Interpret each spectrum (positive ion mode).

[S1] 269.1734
51.0214 / 55 (C4H3+);
53.0390 / 76 (C4H5+);
55.0167 / 999 (C3H3O+);
55.0530 / 204 (C4H7+);
57.0299 / 87;
67.0579 / 119;
77.0374 / 295 (C6H5+)
-> Ion C15H25O4+, likely [M+H]+ of C15H24O4; structure open. Confidence 0.92. Observed at 2.5 min.

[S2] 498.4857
55.0525 / 102 (C4H7+);
56.0595 / 48;
57.0695 / 999 (C4H9+);
58.0726 / 36;
67.0530 / 98 (C5H7+);
68.0486 / 67;
70.0646 / 581;
71.0846 / 230 (C5H11+);
72.0485 / 36;
77.0389 / 44 (C6H5+);
81.0661 / 156;
83.0833 / 35;
88.0742 / 373;
95.0853 / 49 (C7H11+);
104.0755 / 41;
161.0697 / 30;
225.1132 / 30;
300.1503 / 32;
330.1388 / 34;
345.3263 / 79
-> The ion is C31H64NO3+. Confidence 0.93. Observed at 2.8 min.

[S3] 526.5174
55.0530 / 54 (C4H7+);
57.0695 / 999 (C4H9+);
67.0523 / 61;
69.0698 / 37;
70.0641 / 371;
71.0853 / 134 (C5H11+);
73.0284 / 54 (C3H5O2+);
74.0952 / 86;
81.0692 / 87 (C6H9+);
83.0868 / 57 (C6H11+);
85.1017 / 74 (C6H13+);
88.0749 / 171;
89.0775 / 36;
95.0826 / 80;
102.0884 / 84;
103.0960 / 32;
106.0827 / 37;
216.0716 / 34
-> The ion is C33H68NO3+. Confidence 0.96. Observed at 3.0 min.

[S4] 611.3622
57.0694 / 999 (C4H9+);
58.0713 / 52;
71.0853 / 36;
77.0370 / 136 (C6H5+);
105.0715 / 30;
147.1114 / 42;
215.0246 / 40;
233.0343 / 39;
275.0578 / 72;
276.0580 / 32;
293.0695 / 578;
294.0709 / 153;
387.1078 / 255;
388.1118 / 42;
403.4067 / 30
-> Ion C40H52O3P+, likely [M+H]+ of C40H51O3P; structure open. Confidence 0.96. Observed at 3.3 min.
Chance of each structure for C40H51O3P [M+H]+: CC(C)(C)c1ccc(OP(=O)(Oc2ccc(C(C)(C)C)cc2C(C)(C)C)c2ccc(-c3ccccc3)cc2)c(C(C)(C)C)c1 (0.07); CC(C)(C)c1ccc(OP(Oc2ccccc2-c2ccccc2)Oc2ccc(C(C)(C)C)cc2C(C)(C)C)c(C(C)(C)C)c1 (in silico) (0.05); CC(C)(C)c1ccc(OP(Oc2ccc(-c3ccccc3)cc2)Oc2ccc(C(C)(C)C)cc2C(C)(C)C)c(C(C)(C)C)c1 (in silico) (0.03); other (0.85)

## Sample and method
Species: Antarctic bacteria
MS platform: Agilent QTOF
Preparation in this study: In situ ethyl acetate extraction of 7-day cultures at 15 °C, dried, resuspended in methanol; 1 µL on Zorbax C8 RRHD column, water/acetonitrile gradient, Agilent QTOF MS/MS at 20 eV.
This injection: treatment: sodium nitroprusside (SNP); medium: CGA
Project: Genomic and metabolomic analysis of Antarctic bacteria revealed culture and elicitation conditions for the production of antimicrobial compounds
Tags: Metabolome, Antarctic, Bacteria
Repository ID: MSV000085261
